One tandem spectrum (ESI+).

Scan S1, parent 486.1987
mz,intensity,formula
86.0046,9,C3H4NS+
148.1197,9,
155.0642,100,C7H11N2S+ (piece *N1CCCC1c1nccs1)
157.0581,11,
161.0996,8,C8H17OS+
169.1045,16,C10H17S+
197.0932,13,
205.0729,9,C8H14ClN2O2+
206.0917,8,
233.0716,26,
239.1105,11,C13H19O2S+
332.1399,14,
359.0725,9,
484.0501,9,
Assignment: [M+H]+ of C26H32ClN3O2S: CC(C)C(=NC(=O)C(C)CCC(=CCl)Cc1ccccc1)C(=O)N1CCCC1c1nccs1. RT 5.2 min.
Possible structures for C26H32ClN3O2S [M+H]+ (probability): 0.98 CC(C)C(=NC(=O)C(C)CCC(=CCl)Cc1ccccc1)C(=O)N1CCCC1c1nccs1; 0.02 not listed

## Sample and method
Sample origin: Cyanobacteria
MS platform: maXis
Preparation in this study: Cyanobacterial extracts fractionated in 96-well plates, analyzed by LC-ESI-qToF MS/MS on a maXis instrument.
Run details: method: LC-ESI-qToF MS/MS, maXis
Data set: Cyanobacteria
